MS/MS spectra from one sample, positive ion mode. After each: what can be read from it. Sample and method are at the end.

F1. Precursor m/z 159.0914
strong (>30%): 115.0543 [C9H7+ (loss of CH4N2)] 117.0575 [C8H7N+•] 130.0655 [C9H8N+ (loss of CH3N)] 132.0811 [C9H10N+ (loss of HCN)] 142.0654 [C10H8N+ (loss of NH3)]
medium (5-30%): 72.9865 118.0645 [C8H8N+ (loss of C2H3N)] 131.0688 133.0845 159.0924 [C10H11N2+ precursor]
-> C10H11N2+; most likely C10H10N2 as [M+H]+. No structure assigned. Class: Indoles and derivatives. Estimated probability 0.91. Eluted at 5.7 min.
Structure candidates for C10H10N2 [M+H]+, most likely first: 1,2,3,4-tetrahydropyrrolo[2,3-b]indole, c1ccc2c3c([nH]c2c1)NCC3: 0.37; 3-(aziridin-2-yl)-1H-indole, c1ccc2c(C3CN3)c[nH]c2c1: 0.10; 2-(1H-indol-3-yl)ethanimine, N=CCc1c[nH]c2ccccc12: 0.06; other: 0.47

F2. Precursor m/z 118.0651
strong (>30%): 65.0384 [C5H5+ (loss of C3H3N)] 78.9848 91.0546 [C7H7+ (loss of HCN)] 92.0497 [C6H6N+ (loss of C2H2)] 96.9960
medium (5-30%): 56.9649 93.0522 105.0446 116.0607 118.0659
-> Composition C8H8N+; not identified further. May be an in-source fragment. Estimated probability 0.98. Eluted at 7.8 min.

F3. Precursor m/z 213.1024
strong (>30%): 195.0922 [C13H11N2+ (loss of H2O)]
medium (5-30%): 185.0714 [C11H9N2O+ (loss of C2H4)] 196.0953
weak (<5%): 70.0653 84.9596 167.0607 [C11H7N2+ (loss of C2H6O)] 186.0748 195.0557 197.0983 213.1034 [C13H13N2O+ precursor]
-> C13H13N2O+; most likely C13H12N2O as [M+H]+. No structure assigned. Estimated probability 0.97. Eluted at 7.9 min.
Structure candidates for C13H12N2O [M+H]+, most likely first: Cordysinin C, CC(O)c1nccc2c1[nH]c1ccccc12: 0.08; 2-(9H-beta-Carbolin-1-yl)ethanol, OCCc1nccc2c1[nH]c1ccccc12: 0.06; 1-(1H-perimidin-2-yl)ethanol, CC(O)C1=Nc2cccc3cccc(c23)N1: 0.04; 1-(9H-pyrido[3,4-b]indol-3-yl)ethanol, CC(O)c1cc2c(cn1)[nH]c1ccccc12: 0.03; other: 0.79

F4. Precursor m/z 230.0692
strong (>30%): 120.0118 [C3H6NO2S+] 126.0226 [C2H8NO3S+] 138.0221 [C3H8NO3S+ (loss of C3H8O3)]
medium (5-30%): 108.0115 [C2H6NO2S+] 136.9318 160.9591 164.0381 [C5H10NO3S+ (loss of CH6O3)] 178.9700 212.0593 [C6H14NO5S+ (loss of H2O)] 230.0705 [C6H16NO6S+ precursor]
-> Tentative: TES (C6H15NO6S, [M+H]+), O=S(=O)(O)CCNC(CO)(CO)CO, or a close isomer. (Organic sulfonic acids and derivatives). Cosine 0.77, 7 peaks. Eluted at 2.4 min.

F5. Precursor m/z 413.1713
strong (>30%): 413.1722 [C17H30N2NaO6S+ precursor]
medium (5-30%): 283.1086 [C11H20N2NaO3S+] 339.0994 [C13H20N2NaO5S+ (loss of C4H10O)] 395.1617 [C17H28N2NaO5S+ (loss of H2O)]
weak (<5%): 266.0828 [C11H17NNaO3S+] 284.1121 299.1034 [C11H20N2NaO4S+] 301.1179 311.1051 396.1645
-> C17H30N2NaO6S+; most likely C17H30N2O6S as [M+Na]+. No structure assigned. Estimated probability 0.97. Eluted at 8.0 min.

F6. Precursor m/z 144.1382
strong (>30%): 62.0599 [C2H8NO+ (loss of C6H10)] 83.0857 [C6H11+ (loss of C2H7NO)] 122.0193
medium (5-30%): 55.0541 [C4H7+ (loss of C4H11NO)] 62.9824 80.9931 104.0090 118.0654 124.0151 144.1388 [C8H18NO+ precursor]
-> C8H18NO+; most likely C8H17NO as [M+H]+. No structure assigned. Estimated probability 0.95. Eluted at 2.8 min.
Structure candidates for C8H17NO [M+H]+, most likely first: 2-(cyclohexylamino)ethanol, OCCNC1CCCCC1: 0.13; other: 0.87

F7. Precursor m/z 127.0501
strong (>30%): 82.0290 [C4H4NO+ (loss of CH3NO)] 84.0444 [C4H6NO+ (loss of HNCO)] 84.9597 109.0400 [C5H5N2O+ (loss of H2O)] 110.0238 [C5H4NO2+ (loss of NH3)] 127.0505 [C5H7N2O2+ precursor]
medium (5-30%): 56.0492 [C3H6N+ (loss of C2HNO2)] 56.9642 81.0443 [C4H5N2+ (loss of CH2O2)] 95.0246 [C4H3N2O+ (loss of CH4O)]
-> C5H7N2O2+; most likely C5H6N2O2 as [M+H]+. No structure assigned. Class: Diazines. Estimated probability 0.97. Eluted at 3.7 min.
Structure candidates for C5H6N2O2 [M+H]+, most likely first: Thymine, Cc1cnc(O)nc1O: 0.33; 6-hydroxy-5-methyl-1H-pyrazin-2-one, Cc1ncc(=O)[nH]c1O: 0.04; other: 0.63

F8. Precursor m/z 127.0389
strong (>30%): 127.0393 [C6H7O3+ precursor]
medium (5-30%): 84.9596 109.0287 [C6H5O2+ (loss of H2O)]
weak (<5%): 56.9647 67.0183 [C4H3O+ (loss of C2H4O2)] 68.9970 [C3HO2+ (loss of C3H6O)] 71.0126 [C3H3O2+ (loss of C3H4O)] 81.0334 [C5H5O+ (loss of CH2O2)] 83.0126 [C4H3O2+ (loss of C2H4O)] 110.0319
-> Composition C6H7O3+; not identified further. Estimated probability 1.00. Eluted at 6.1 min.

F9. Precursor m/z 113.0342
strong (>30%): 70.0287 [C3H4NO+ (loss of HNCO)] 96.0081 [C4H2NO2+ (loss of NH3)] 113.0348 [C4H5N2O2+ precursor]
medium (5-30%): 68.0133 [C3H2NO+ (loss of CH3NO)] 95.0242 [C4H3N2O+ (loss of H2O)] 97.0114
weak (<5%): 56.9645 71.0321 82.9807
-> C4H5N2O2+; most likely C4H4N2O2 as [M+H]+. No structure assigned. Class: Diazines. Estimated probability 0.99. Eluted at 2.6 min.
Structure candidates for C4H4N2O2 [M+H]+, most likely first: Uracil, O=c1cc[nH]c(=O)[nH]1: 0.39; other: 0.61

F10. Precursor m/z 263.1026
strong (>30%): 146.0604 [C9H8NO+] 188.0711 [C11H10NO2+ (loss of C2H5NO2)]
medium (5-30%): 118.0653 [C8H8N+] 132.0813 [C9H10N+] 144.0810 [C10H10N+] 147.0634 170.0591 189.0742 217.0984 [C12H13N2O2+ (loss of CH2O2)] 227.0816 [C13H11N2O2+ (loss of 2 H2O)]
-> C13H15N2O4+; most likely C13H14N2O4 as [M+H]+. No structure assigned. Class: Indoles and derivatives. Estimated probability 0.97. Eluted at 5.9 min.
Structure candidates for C13H14N2O4 [M+H]+, most likely first: Konbamidin, O=C(O)CNC(Cc1c[nH]c2ccccc12)C(=O)O: 0.30; other: 0.70

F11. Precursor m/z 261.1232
strong (>30%): 146.0605 [C9H8NO+] 188.0713 [C11H10NO2+ (loss of C3H7NO)]
medium (5-30%): 84.0443 [C4H6NO+] 118.0652 [C8H8N+] 132.0811 [C9H10N+] 144.0813 [C10H10N+] 147.0636 189.0752 197.1075 211.0866
-> Level 3: related to the [M+H]+ ion of a known compound, O=C(O)C(CO)NC(Cc1c[nH]c2ccccc12)C(=O)O, with -O2 (-31.9898 Da). Likely C14H16N2O3, observed as [M+H]+. Treat the relationship as a lead only. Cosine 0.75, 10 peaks. Eluted at 6.4 min.

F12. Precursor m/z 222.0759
strong (>30%): 130.0656 [C9H8N+ (loss of C2H4O4)] 132.0446 [C8H6NO+ (loss of C3H6O3)] 148.1121 158.0603 [C10H8NO+ (loss of CH2O2 + H2O)]
medium (5-30%): 120.0809 [C8H10N+] 131.0690 146.0598 [C9H8NO+ (loss of C2H4O3)] 148.0763 [C9H10NO+ (loss of C2H2O3)] 176.0704 [C10H10NO2+ (loss of CH2O2)] 186.0539
-> C11H12NO4+; most likely C11H11NO4 as [M+H]+. No structure assigned. Estimated probability 0.97. Eluted at 7.1 min.

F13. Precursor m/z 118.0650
strong (>30%): 65.0386 [C5H5+ (loss of C3H3N)] 78.9849 91.0544 [C7H7+ (loss of HCN)] 92.0498 [C6H6N+ (loss of C2H2)] 118.0656 [C8H8N+ precursor]
medium (5-30%): 72.0808 89.0381 [C7H5+ (loss of CH3N)] 90.0461 [C7H6+•] 96.9953
weak (<5%): 75.0264
-> Composition C8H8N+; not identified further. Estimated probability 1.00. Eluted at 5.7 min.

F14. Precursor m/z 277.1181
strong (>30%): 147.0921 [C9H11N2+] 188.0710 [C11H10NO2+ (loss of C3H7NO2)]
medium (5-30%): 146.0609 [C9H8NO+] 156.0805 [C11H10N+] 168.0814 [C12H10N+] 183.0914 [C12H11N2+ (loss of C2H6O4)] 186.0919 [C12H12NO+ (loss of C2H5NO3)] 195.0928 [C13H11N2+ (loss of CH6O4)] 229.0978 [C13H13N2O2+ (loss of CH4O2)] 242.0814 [C14H12NO3+ (loss of H2O + NH3)]
-> C14H17N2O4+; most likely C14H16N2O4 as [M+H]+. No structure assigned. Estimated probability 0.96. Eluted at 6.3 min.
Structure candidates for C14H16N2O4 [M+H]+, most likely first: O=C(O)C1Cc2c([nH]c3ccccc23)C(C(O)CO)N1: 0.19; O=C(O)C1Cc2c([nH]c3ccccc23)C(CO)(CO)N1: 0.05; other: 0.76

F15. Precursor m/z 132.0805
strong (>30%): 115.0546 [C9H7+ (loss of NH3)] 117.0575 [C8H7N+•] 130.0654 132.0811 [C9H10N+ precursor]
medium (5-30%): 77.0390 [C6H5+ (loss of C3H5N)] 99.0029 103.0545 [C8H7+ (loss of CH3N)] 105.0446 105.0698 [C8H9+ (loss of HCN)] 118.0607
-> Composition C9H10N+; not identified further. May be an in-source fragment. Estimated probability 1.00. Eluted at 5.7 min.

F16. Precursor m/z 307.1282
strong (>30%): 160.0750 [C10H10NO+] 188.0708 [C11H10NO2+] 202.0865 [C12H12NO2+] 218.0815 [C12H12NO3+ (loss of C3H7NO2)]
medium (5-30%): 130.0651 [C9H8N+] 144.0818 [C10H10N+] 156.0809 [C11H10N+] 184.0762 [C12H10NO+] 186.0915 [C12H12NO+] 219.0863
-> C15H19N2O5+; most likely C15H18N2O5 as [M+H]+. No structure assigned. Estimated probability 0.94. Eluted at 5.3 min.

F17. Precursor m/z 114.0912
strong (>30%): 86.0601 [C4H8NO+ (loss of C2H4)] 114.0916 [C6H12NO+ precursor]
medium (5-30%): 56.9644 69.0335 [C4H5O+ (loss of C2H7N)] 69.0697 [C5H9+ (loss of CH3NO)] 79.0543 [C6H7+ (loss of H2O + NH3)] 96.0809 [C6H10N+ (loss of H2O)]
weak (<5%): 67.0542 [C5H7+ (loss of CH5NO)] 82.9809 105.0442
-> C6H12NO+; most likely C6H11NO as [M+H]+. No structure assigned. Estimated probability 0.93. Eluted at 6.4 min.
Structure candidates for C6H11NO [M+H]+, most likely first: 1-Ethyl-2-pyrrolidinone, CCN1CCCC1=O: 0.24; other: 0.76

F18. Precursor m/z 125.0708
strong (>30%): 80.0495 [C5H6N+ (loss of CH3NO)] 84.9598 95.0604 [C5H7N2+ (loss of CH2O)] 96.0683 125.0712 [C6H9N2O+ precursor]
medium (5-30%): 66.0336 [C4H4N+ (loss of C2H5NO)] 68.0491 [C4H6N+ (loss of C2H3NO)] 97.0743 107.0603 [C6H7N2+ (loss of H2O)] 108.0682 [C6H8N2+•]
-> Composition C6H9N2O+; not identified further. Estimated probability 1.00. Eluted at 4.6 min.

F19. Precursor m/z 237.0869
strong (>30%): 94.0654 [C6H8N+] 118.0653 [C8H8N+] 136.0612 136.0757 [C8H10NO+] 146.0607 [C9H8NO+ (loss of C2H5NO3)] 174.0553 [C10H8NO2+ (loss of CH5NO2)]
medium (5-30%): 99.0076 [C4H3O3+] 99.9870 104.0500 [C7H6N+] 192.0662 [C10H10NO3+ (loss of CH3NO)]
-> Level 3: C11H12N2O4 | [M+H]+ | Formylkynurenine or isomer | NC(CC(=O)c1ccccc1NC=O)C(=O)O. Eluted at 4.5 min.

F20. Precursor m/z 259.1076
strong (>30%): 182.0841 [C12H10N2+•] 195.0920 [C13H11N2+ (loss of CH2O2 + H2O)] 211.0871 [C13H11N2O+ (loss of CH4O2)] 241.0977 [C14H13N2O2+ (loss of H2O)]
medium (5-30%): 146.0600 [C9H8NO+] 188.0706 [C11H10NO2+ (loss of C3H5NO)] 212.0903 223.0874 [C14H11N2O+ (loss of 2 H2O)] 242.1016 259.1081 [C14H15N2O3+ precursor]
-> C14H15N2O3+; most likely C14H14N2O3 as [M+H]+. No structure assigned. Estimated probability 0.99. Eluted at 6.3 min.
Structure candidates for C14H14N2O3 [M+H]+, most likely first: OCC(O)C(O)c1nccc2c1[nH]c1ccccc12 (in silico): 0.12; Pyridindolol, OCc1cc2c([nH]c3ccccc32)c(C(O)CO)n1: 0.07; OCc1cnc(C(O)CO)c2[nH]c3ccccc3c12 (in silico): 0.04; other: 0.77

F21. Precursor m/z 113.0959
strong (>30%): 67.0543 [C5H7+ (loss of C2H6O)] 95.0856 [C7H11+ (loss of H2O)]
medium (5-30%): 56.9641 70.0649 72.9370 73.0470 82.9803 93.0694 96.0894 113.0967
-> C7H13O+; most likely C7H12O as [M+H]+. No structure assigned. Estimated probability 0.95. Eluted at 6.0 min.

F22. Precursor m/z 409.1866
strong (>30%): 188.0710 [C11H10NO2+]
medium (5-30%): 189.0745 205.0978 [C11H13N2O2+]
weak (<5%): 146.0606 [C9H8NO+] 159.0924 206.1009
-> Composition C22H25N4O4+; not identified further. Estimated probability 0.99. Eluted at 5.7 min.
Structure candidates for C11H12N2O2 [2M+H]+, most likely first: Tryptophan, NC(Cc1c[nH]c2ccccc12)C(=O)O: 0.30; other: 0.70

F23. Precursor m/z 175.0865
strong (>30%): 130.0654 [C9H8N+ (loss of CH3NO)]
medium (5-30%): 80.9928 88.0141 99.0031 104.0087 118.0651 [C8H8N+ (loss of C2H3NO)] 122.0192 132.0037 157.0766 [C10H9N2+ (loss of H2O)] 158.0606 [C10H8NO+ (loss of NH3)]
-> Composition C10H11N2O+; not identified further. Estimated probability 0.91. Eluted at 5.8 min.

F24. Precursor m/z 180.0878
strong (>30%): 180.0882 [C7H10N5O+ precursor]
medium (5-30%): 137.0462 [C5H5N4O+ (loss of C2H5N)] 152.0931 [C6H10N5+ (loss of CO)] 153.0768 [C6H9N4O+ (loss of HCN)] 165.0647 [C6H7N5O+•]
weak (<5%): 97.9692 110.0715 [C5H8N3+ (loss of C2H2N2O)] 136.0382 [C5H4N4O+•] 136.0507 [C6H6N3O+ (loss of CH4N2)] 138.0534 [C5H6N4O+•]
-> C7H10N5O+; most likely C7H9N5O as [M+H]+. No structure assigned. Class: Imidazopyrimidines. Estimated probability 0.99. Eluted at 4.7 min.
Structure candidates for C7H9N5O [M+H]+, most likely first: 6-(dimethylamino)-7,9-dihydropurin-8-one, CN(C)c1ncnc2[nH]c(=O)[nH]c12: 0.12; other: 0.88

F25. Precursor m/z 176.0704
strong (>30%): 130.0656 [C9H8N+ (loss of CH2O2)] 158.0605 [C10H8NO+ (loss of H2O)] 176.0711 [C10H10NO2+ precursor]
medium (5-30%): 56.9645 80.9930 98.9749 131.0017 131.0505 146.0602 [C9H8NO+ (loss of CH2O)] 149.0116
-> Composition C10H10NO2+; not identified further. Estimated probability 1.00. Eluted at 4.0 min.

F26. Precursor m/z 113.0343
strong (>30%): 70.0287 [C3H4NO+ (loss of HNCO)] 96.0081 [C4H2NO2+ (loss of NH3)] 113.0348 [C4H5N2O2+ precursor]
medium (5-30%): 68.0132 [C3H2NO+ (loss of CH3NO)] 95.0243 [C4H3N2O+ (loss of H2O)]
weak (<5%): 71.0321 97.0115
-> Composition C4H5N2O2+; not identified further. Class: Diazines. Estimated probability 1.00. Eluted at 3.6 min.

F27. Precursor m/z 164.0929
strong (>30%): 164.0932 [C7H10N5+ precursor]
medium (5-30%): 84.9598 94.0398 [C4H4N3+ (loss of C3H6N2)] 113.0347 120.0431 [C5H4N4+•] 121.0511 [C5H5N4+ (loss of C2H5N)] 123.0666 [C5H7N4+ (loss of C2H3N)] 149.0465 149.0701 [C6H7N5+•] 162.0773
-> Composition C7H10N5+; not identified further. Estimated probability 1.00. Eluted at 3.7 min.

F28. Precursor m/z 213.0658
strong (>30%): 185.0713 [C11H9N2O+ (loss of CO)]
medium (5-30%): 84.9598 144.0815 167.0608 [C11H7N2+ (loss of CH2O2)] 186.0747 195.0562 [C12H7N2O+ (loss of H2O)] 195.0919 213.0665
weak (<5%): 168.0641 196.0946
-> C12H9N2O2+; most likely C12H8N2O2 as [M+H]+. No structure assigned. Estimated probability 0.99. Eluted at 7.1 min.
Structure candidates for C12H8N2O2 [M+H]+, most likely first: 9H-pyrido[3,4-b]indole-3-carboxylic acid, O=C(O)c1cc2c(cn1)[nH]c1ccccc12: 0.13; other: 0.87

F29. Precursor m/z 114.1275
strong (>30%): 83.0856 [C6H11+ (loss of CH5N)]
medium (5-30%): 55.0543 [C4H7+ (loss of C3H9N)] 56.9646 72.9366 74.0598 75.0266 82.9805 84.0892 90.9474 114.1269 [C7H16N+ precursor]
-> Composition C7H16N+; not identified further. Class: Organonitrogen compounds. Estimated probability 1.00. Eluted at 4.4 min.

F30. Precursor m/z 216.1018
strong (>30%): 130.0652 [C9H8N+ (loss of C4H6O2)] 158.0602 [C10H8NO+ (loss of C3H6O)]
medium (5-30%): 84.9591 112.9908 115.0066 131.0022 149.0129 159.0658 191.0580 216.1023 [C13H14NO2+ precursor]
-> C13H14NO2+; most likely C13H13NO2 as [M+H]+. No structure assigned. Estimated probability 0.96. Eluted at 4.8 min.

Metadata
Organism or sample type: Pseudomonas fluorescens
Acquired on: maXis
Preparation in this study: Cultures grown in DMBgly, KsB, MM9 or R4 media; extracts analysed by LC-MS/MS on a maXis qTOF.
Medium: DMBgly
Strain: Pf0-1 LK194 Gac+
Study: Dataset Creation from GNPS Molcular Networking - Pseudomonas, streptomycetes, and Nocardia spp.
